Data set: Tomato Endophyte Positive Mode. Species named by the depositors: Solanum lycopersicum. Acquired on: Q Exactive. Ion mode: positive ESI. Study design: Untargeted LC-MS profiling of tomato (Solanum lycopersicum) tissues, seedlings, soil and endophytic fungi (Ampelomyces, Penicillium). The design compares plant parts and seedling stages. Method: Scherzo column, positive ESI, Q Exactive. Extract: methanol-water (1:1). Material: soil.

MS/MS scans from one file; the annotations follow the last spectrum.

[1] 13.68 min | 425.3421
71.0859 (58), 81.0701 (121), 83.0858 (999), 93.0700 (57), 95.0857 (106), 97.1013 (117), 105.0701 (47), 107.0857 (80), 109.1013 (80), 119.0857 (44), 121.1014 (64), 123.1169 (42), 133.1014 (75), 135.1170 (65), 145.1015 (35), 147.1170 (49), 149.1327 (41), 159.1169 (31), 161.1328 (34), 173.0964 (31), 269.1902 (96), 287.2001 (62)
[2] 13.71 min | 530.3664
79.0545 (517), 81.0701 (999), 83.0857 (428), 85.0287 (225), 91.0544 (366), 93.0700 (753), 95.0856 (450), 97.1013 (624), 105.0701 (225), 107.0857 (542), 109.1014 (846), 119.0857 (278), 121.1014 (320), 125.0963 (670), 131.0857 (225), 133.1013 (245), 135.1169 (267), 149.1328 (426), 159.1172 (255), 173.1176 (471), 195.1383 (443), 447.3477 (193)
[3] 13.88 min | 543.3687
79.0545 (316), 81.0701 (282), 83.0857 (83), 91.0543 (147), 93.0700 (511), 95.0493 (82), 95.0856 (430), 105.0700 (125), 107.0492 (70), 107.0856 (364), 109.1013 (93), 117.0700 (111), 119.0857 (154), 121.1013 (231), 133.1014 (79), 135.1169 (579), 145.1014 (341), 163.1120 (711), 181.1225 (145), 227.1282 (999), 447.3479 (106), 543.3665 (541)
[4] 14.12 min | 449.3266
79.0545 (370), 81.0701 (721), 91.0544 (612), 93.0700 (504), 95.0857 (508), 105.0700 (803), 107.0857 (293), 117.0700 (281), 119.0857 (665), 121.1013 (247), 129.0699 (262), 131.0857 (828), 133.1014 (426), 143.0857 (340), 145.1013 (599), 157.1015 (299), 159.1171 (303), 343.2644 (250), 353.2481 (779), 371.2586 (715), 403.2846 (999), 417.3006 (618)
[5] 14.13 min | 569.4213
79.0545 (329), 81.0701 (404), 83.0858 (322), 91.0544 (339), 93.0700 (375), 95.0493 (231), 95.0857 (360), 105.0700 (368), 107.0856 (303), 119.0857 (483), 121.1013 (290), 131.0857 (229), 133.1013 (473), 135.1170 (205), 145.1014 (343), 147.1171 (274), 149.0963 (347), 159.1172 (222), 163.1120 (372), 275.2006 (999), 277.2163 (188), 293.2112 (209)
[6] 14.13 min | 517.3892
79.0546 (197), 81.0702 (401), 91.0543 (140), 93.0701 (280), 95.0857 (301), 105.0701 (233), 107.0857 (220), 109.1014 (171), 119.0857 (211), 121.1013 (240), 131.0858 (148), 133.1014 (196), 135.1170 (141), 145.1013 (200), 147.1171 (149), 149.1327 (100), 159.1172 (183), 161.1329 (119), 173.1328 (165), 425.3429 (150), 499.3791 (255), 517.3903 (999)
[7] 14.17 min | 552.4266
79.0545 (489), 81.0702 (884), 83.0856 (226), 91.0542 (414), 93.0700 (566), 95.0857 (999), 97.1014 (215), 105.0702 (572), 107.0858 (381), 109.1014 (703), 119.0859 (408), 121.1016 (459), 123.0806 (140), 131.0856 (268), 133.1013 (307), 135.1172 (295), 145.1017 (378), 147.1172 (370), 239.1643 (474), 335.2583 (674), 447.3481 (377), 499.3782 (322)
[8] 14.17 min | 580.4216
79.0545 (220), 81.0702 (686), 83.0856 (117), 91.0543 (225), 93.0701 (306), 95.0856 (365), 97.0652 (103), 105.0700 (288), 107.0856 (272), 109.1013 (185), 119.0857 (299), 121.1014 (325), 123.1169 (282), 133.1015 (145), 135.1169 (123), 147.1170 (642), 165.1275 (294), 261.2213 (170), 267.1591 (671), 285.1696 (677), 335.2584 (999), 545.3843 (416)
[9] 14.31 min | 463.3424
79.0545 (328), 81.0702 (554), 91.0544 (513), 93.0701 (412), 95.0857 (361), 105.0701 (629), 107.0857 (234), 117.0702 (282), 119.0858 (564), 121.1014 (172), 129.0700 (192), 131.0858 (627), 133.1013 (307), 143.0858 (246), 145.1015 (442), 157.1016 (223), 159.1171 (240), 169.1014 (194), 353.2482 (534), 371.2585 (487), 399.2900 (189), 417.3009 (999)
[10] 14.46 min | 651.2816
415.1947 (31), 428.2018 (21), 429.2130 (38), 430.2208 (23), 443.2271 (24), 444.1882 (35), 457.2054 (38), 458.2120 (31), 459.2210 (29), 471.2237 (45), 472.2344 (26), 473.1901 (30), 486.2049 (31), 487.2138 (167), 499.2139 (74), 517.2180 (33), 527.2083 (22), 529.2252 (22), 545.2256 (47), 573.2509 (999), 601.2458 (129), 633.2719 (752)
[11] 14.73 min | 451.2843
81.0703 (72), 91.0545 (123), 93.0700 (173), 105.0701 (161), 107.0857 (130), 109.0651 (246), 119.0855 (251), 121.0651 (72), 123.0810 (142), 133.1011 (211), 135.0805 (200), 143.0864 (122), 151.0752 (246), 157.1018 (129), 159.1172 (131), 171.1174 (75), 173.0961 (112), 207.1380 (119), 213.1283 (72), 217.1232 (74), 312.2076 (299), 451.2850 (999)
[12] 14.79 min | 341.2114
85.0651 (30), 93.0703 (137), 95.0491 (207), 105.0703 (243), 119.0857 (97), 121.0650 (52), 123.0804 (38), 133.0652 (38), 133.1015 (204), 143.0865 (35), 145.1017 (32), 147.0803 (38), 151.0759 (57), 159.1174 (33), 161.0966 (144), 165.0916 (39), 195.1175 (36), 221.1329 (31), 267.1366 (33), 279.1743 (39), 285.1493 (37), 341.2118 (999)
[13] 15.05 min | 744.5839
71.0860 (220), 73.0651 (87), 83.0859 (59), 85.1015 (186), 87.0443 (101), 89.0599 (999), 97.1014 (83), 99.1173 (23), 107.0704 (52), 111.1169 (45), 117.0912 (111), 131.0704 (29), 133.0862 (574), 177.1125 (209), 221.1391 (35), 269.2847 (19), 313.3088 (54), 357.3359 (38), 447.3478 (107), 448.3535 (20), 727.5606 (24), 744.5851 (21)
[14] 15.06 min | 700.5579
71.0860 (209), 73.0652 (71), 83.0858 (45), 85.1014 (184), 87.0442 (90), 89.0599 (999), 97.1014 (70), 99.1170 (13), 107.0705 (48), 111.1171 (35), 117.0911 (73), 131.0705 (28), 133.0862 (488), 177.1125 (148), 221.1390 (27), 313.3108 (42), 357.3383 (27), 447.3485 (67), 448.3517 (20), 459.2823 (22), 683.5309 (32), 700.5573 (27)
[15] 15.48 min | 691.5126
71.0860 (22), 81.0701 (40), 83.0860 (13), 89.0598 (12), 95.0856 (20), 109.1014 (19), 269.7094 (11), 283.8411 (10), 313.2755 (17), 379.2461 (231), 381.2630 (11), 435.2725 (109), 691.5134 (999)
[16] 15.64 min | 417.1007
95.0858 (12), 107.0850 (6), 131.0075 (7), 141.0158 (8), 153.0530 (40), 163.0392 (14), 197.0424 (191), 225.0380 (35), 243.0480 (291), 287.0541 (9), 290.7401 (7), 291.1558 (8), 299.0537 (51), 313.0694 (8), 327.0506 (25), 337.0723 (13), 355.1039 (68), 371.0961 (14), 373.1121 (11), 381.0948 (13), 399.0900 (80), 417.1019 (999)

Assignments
1 (425.3421): C29H45O2+; most likely C29H44O2 as [M+H]+. No structure assigned. Likely class: Steroids and steroid derivatives.
Structure candidates for C29H44O2 [M+H]+, most likely first: stigmasta-4,22-diene-3,6-dione, CCC(C=CC(C)C1CCC2C3CC(=O)C4=CC(=O)CCC4(C)C3CCC12C)C(C)C: 43%; CCC(C=CC(C)C1CCC2C3CC=C4CC(=O)CCC4(C)C3C(=O)CC12C)C(C)C: 6%; none of these: 51%
Peak formulas, by exact mass: 71.0859 = C5H11+; 81.0701 = C6H9+; 83.0858 = C6H11+; 93.0700 = C7H9+; 95.0857 = C7H11+; 97.1013 = C7H13+; 105.0701 = C8H9+; 107.0857 = C8H11+; 109.1013 = C8H13+; 119.0857 = C9H11+; 121.1014 = C9H13+; 123.1169 = C9H15+; 133.1014 = C10H13+; 135.1170 = C10H15+; 147.1170 = C11H15+; 149.1327 = C11H17+; 269.1902 = C19H25O+; 287.2001 = C19H27O2+
2 (530.3664): Tentative composition C28H52NO8+.
Peak formulas, by exact mass: 79.0545 = C6H7+; 81.0701 = C6H9+; 83.0857 = C6H11+; 85.0287 = C4H5O2+; 91.0544 = C7H7+; 93.0700 = C7H9+; 95.0856 = C7H11+; 97.1013 = C7H13+; 105.0701 = C8H9+; 107.0857 = C8H11+; 109.1014 = C8H13+; 119.0857 = C9H11+; 121.1014 = C9H13+; 125.0963 = C8H13O+; 131.0857 = C10H11+; 133.1013 = C10H13+; 135.1169 = C10H15+; 149.1328 = C11H17+; 159.1172 = C12H15+; 173.1176 = C9H17O3+; 195.1383 = C12H19O2+
3 (543.3687): The ion is C33H51O6+.
Peak formulas, by exact mass: 79.0545 = C6H7+; 81.0701 = C6H9+; 83.0857 = C6H11+; 91.0543 = C7H7+; 93.0700 = C7H9+; 95.0493 = C6H7O+; 95.0856 = C7H11+; 105.0700 = C8H9+; 107.0492 = C7H7O+; 107.0856 = C8H11+; 109.1013 = C8H13+; 117.0700 = C9H9+; 119.0857 = C9H11+; 121.1013 = C9H13+; 133.1014 = C10H13+; 135.1169 = C10H15+; 145.1014 = C11H13+; 163.1120 = C11H15O+; 181.1225 = C11H17O2+; 227.1282 = C12H19O4+; 447.3479 = C28H47O4+ (loss of C5H4O2); 543.3665 = C33H51O6+ precursor
4 (449.3266): The ion is best explained as C27H45O5+.
Peak formulas, by exact mass: 79.0545 = C6H7+; 81.0701 = C6H9+; 91.0544 = C7H7+; 93.0700 = C7H9+; 95.0857 = C7H11+; 105.0700 = C8H9+; 107.0857 = C8H11+; 117.0700 = C9H9+; 119.0857 = C9H11+; 121.1013 = C9H13+; 129.0699 = C10H9+; 131.0857 = C10H11+; 133.1014 = C10H13+; 143.0857 = C11H11+; 145.1013 = C11H13+; 157.1015 = C12H13+; 159.1171 = C12H15+; 343.2644 = C23H35O2+; 353.2481 = C24H33O2+ (loss of C3H12O3); 371.2586 = C24H35O3+ (loss of C3H10O2); 403.2846 = C25H39O4+ (loss of C2H6O); 417.3006 = C26H41O4+ (loss of CH4O)
5 (569.4213): The ion is C36H57O5+.
Peak formulas, by exact mass: 79.0545 = C6H7+; 81.0701 = C6H9+; 83.0858 = C6H11+; 91.0544 = C7H7+; 93.0700 = C7H9+; 95.0493 = C6H7O+; 95.0857 = C7H11+; 105.0700 = C8H9+; 107.0856 = C8H11+; 119.0857 = C9H11+; 121.1013 = C9H13+; 131.0857 = C10H11+; 133.1013 = C10H13+; 135.1170 = C10H15+; 145.1014 = C11H13+; 147.1171 = C11H15+; 149.0963 = C10H13O+; 159.1172 = C12H15+; 163.1120 = C11H15O+; 275.2006 = C18H27O2+; 277.2163 = C18H29O2+; 293.2112 = C18H29O3+
6 (517.3892): The ion is C32H53O5+.
Peak formulas, by exact mass: 79.0546 = C6H7+; 81.0702 = C6H9+; 91.0543 = C7H7+; 93.0701 = C7H9+; 95.0857 = C7H11+; 105.0701 = C8H9+; 107.0857 = C8H11+; 109.1014 = C8H13+; 119.0857 = C9H11+; 121.1013 = C9H13+; 131.0858 = C10H11+; 133.1014 = C10H13+; 135.1170 = C10H15+; 145.1013 = C11H13+; 147.1171 = C11H15+; 149.1327 = C11H17+; 159.1172 = C12H15+; 161.1329 = C12H17+; 173.1328 = C13H17+; 425.3429 = C29H45O2+ (loss of C3H8O3); 499.3791 = C32H51O4+ (loss of H2O); 517.3903 = C32H53O5+ precursor
7 (552.4266): C32H58NO6+; most likely C32H54O6 as [M+NH4]+. No structure assigned.
Peak formulas, by exact mass: 79.0545 = C6H7+; 81.0702 = C6H9+; 83.0856 = C6H11+; 91.0542 = C7H7+; 93.0700 = C7H9+; 95.0857 = C7H11+; 97.1014 = C7H13+; 105.0702 = C8H9+; 107.0858 = C8H11+; 109.1014 = C8H13+; 119.0859 = C9H11+; 121.1016 = C9H13+; 123.0806 = C8H11O+; 131.0856 = C10H11+; 133.1013 = C10H13+; 135.1172 = C10H15+; 145.1017 = C11H13+; 147.1172 = C11H15+; 239.1643 = C14H23O3+; 335.2583 = C21H35O3+; 447.3481 = C28H47O4+; 499.3782 = C32H51O4+ (loss of 2 H2O + NH3)
8 (580.4216): C33H58NO7+; most likely C33H54O7 as [M+NH4]+. No structure assigned.
Peak formulas, by exact mass: 79.0545 = C6H7+; 81.0702 = C6H9+; 83.0856 = C6H11+; 91.0543 = C7H7+; 93.0701 = C7H9+; 95.0856 = C7H11+; 97.0652 = C6H9O+; 105.0700 = C8H9+; 107.0856 = C8H11+; 109.1013 = C8H13+; 119.0857 = C9H11+; 121.1014 = C9H13+; 123.1169 = C9H15+; 133.1015 = C10H13+; 135.1169 = C10H15+; 147.1170 = C11H15+; 165.1275 = C11H17O+; 261.2213 = C18H29O+; 267.1591 = C15H23O4+; 285.1696 = C15H25O5+; 335.2584 = C21H35O3+; 545.3843 = C33H53O6+ (loss of H2O + NH3)
9 (463.3424): Tentative composition C28H47O5+.
Peak formulas, by exact mass: 79.0545 = C6H7+; 81.0702 = C6H9+; 91.0544 = C7H7+; 93.0701 = C7H9+; 95.0857 = C7H11+; 105.0701 = C8H9+; 107.0857 = C8H11+; 117.0702 = C9H9+; 119.0858 = C9H11+; 121.1014 = C9H13+; 129.0700 = C10H9+; 131.0858 = C10H11+; 133.1013 = C10H13+; 143.0858 = C11H11+; 145.1015 = C11H13+; 157.1016 = C12H13+; 159.1171 = C12H15+; 169.1014 = C13H13+; 399.2900 = C26H39O3+ (loss of C2H8O2); 417.3009 = C26H41O4+ (loss of C2H6O)
10 (651.2816): C37H39N4O7+; most likely C37H38N4O7 as [M+H]+. No structure assigned. Likely class: Tetrapyrroles and derivatives.
Peak formulas, by exact mass: 471.2237 = C24H31N4O6+; 573.2509 = C35H33N4O4+ (loss of C2H6O3); 601.2458 = C36H33N4O5+ (loss of CH6O2); 633.2719 = C37H37N4O6+ (loss of H2O)
11 (451.2843): Tentative composition C29H39O4+.
Peak formulas, by exact mass: 81.0703 = C6H9+; 91.0545 = C7H7+; 93.0700 = C7H9+; 105.0701 = C8H9+; 107.0857 = C8H11+; 109.0651 = C7H9O+; 119.0855 = C9H11+; 121.0651 = C8H9O+; 123.0810 = C8H11O+; 133.1011 = C10H13+; 135.0805 = C9H11O+; 143.0864 = C11H11+; 151.0752 = C9H11O2+; 157.1018 = C12H13+; 159.1172 = C12H15+; 171.1174 = C13H15+; 173.0961 = C12H13O+; 207.1380 = C13H19O2+; 213.1283 = C15H17O+; 217.1232 = C14H17O2+; 312.2076 = C21H28O2+•; 451.2850 = C29H39O4+ precursor
12 (341.2114): The ion is C22H29O3+.
Peak formulas, by exact mass: 85.0651 = C5H9O+; 93.0703 = C7H9+; 95.0491 = C6H7O+; 105.0703 = C8H9+; 119.0857 = C9H11+; 121.0650 = C8H9O+; 123.0804 = C8H11O+; 133.0652 = C9H9O+; 133.1015 = C10H13+; 143.0865 = C11H11+; 145.1017 = C11H13+; 147.0803 = C10H11O+; 151.0759 = C9H11O2+; 159.1174 = C12H15+; 161.0966 = C11H13O+; 165.0916 = C10H13O2+; 195.1175 = C15H15+; 221.1329 = C17H17+; 279.1743 = C20H23O+ (loss of C2H6O2); 285.1493 = C18H21O3+ (loss of C4H8); 341.2118 = C22H29O3+ precursor
13 (744.5839): C38H82NO12+; most likely C38H78O12 as [M+NH4]+. No structure assigned.
Structure candidates for C38H78O12 [M+NH4]+, most likely first: CCCCCCCCCCCCCCCCOCCOCCOCCOCCOCCOCCOCCOCCOCCOCCOCCO: 44%; none of these: 56%
Peak formulas, by exact mass: 71.0860 = C5H11+; 73.0651 = C4H9O+; 83.0859 = C6H11+; 85.1015 = C6H13+; 87.0443 = C4H7O2+; 89.0599 = C4H9O2+; 97.1014 = C7H13+; 107.0704 = C4H11O3+; 111.1169 = C8H15+; 117.0912 = C6H13O2+; 133.0862 = C6H13O3+; 177.1125 = C8H17O4+; 744.5851 = C38H82NO12+ precursor
14 (700.5579): C36H78NO11+; most likely C36H74O11 as [M+NH4]+. No structure assigned. Likely class: Organooxygen compounds.
Structure candidates for C36H74O11 [M+NH4]+, most likely first: CCCCCCCCCCCCCCCCOCCOCCOCCOCCOCCOCCOCCOCCOCCOCCO: 50%; none of these: 50%
Peak formulas, by exact mass: 71.0860 = C5H11+; 73.0652 = C4H9O+; 83.0858 = C6H11+; 85.1014 = C6H13+; 87.0442 = C4H7O2+; 89.0599 = C4H9O2+; 97.1014 = C7H13+; 107.0705 = C4H11O3+; 117.0911 = C6H13O2+; 133.0862 = C6H13O3+; 177.1125 = C8H17O4+; 313.3108 = C20H41O2+; 700.5573 = C36H78NO11+ precursor
15 (691.5126): C39H72NaO8+; most likely C39H72O8 as [M+Na]+. No structure assigned. Likely class: Fatty Acyls.
Structure candidates for C39H72O8 [M+Na]+, most likely first: CCCCCC(O)C=CC1C(O)CC(O)C1CCCCCCC(=O)OCC(O)COC(=O)CCCCCCCCCCCCC(C)C: 7%; CCCCCCCCCCCCCCCC(=O)OCC(O)COC(=O)CCCCCCC1C(O)CC(O)C1C=CC(O)CCCCC: 4%; none of these: 89%
Peak formulas, by exact mass: 71.0860 = C5H11+; 81.0701 = C6H9+; 83.0860 = C6H11+; 95.0856 = C7H11+; 109.1014 = C8H13+; 313.2755 = C19H37O3+; 379.2461 = C20H36NaO5+; 435.2725 = C23H40NaO6+; 691.5134 = C39H72NaO8+ precursor
16 (417.1007): Ion C14H16ClF2N8O3+; neutral C14H15ClF2N8O3, RDBE 10; structure open.
Peak formulas, by exact mass: 95.0858 = C7H11+; 243.0480 = C12H5F2N4+; 299.0537 = C9H10ClN7O3+•; 327.0506 = C10H9ClFN8O2+ (loss of C4H7FO); 355.1039 = C12H16ClN8O3+ (loss of C2F2); 371.0961 = C13H14ClF2N8O+ (loss of CH2O2); 399.0900 = C14H14ClF2N8O2+ (loss of H2O); 417.1019 = C14H16ClF2N8O3+ precursor
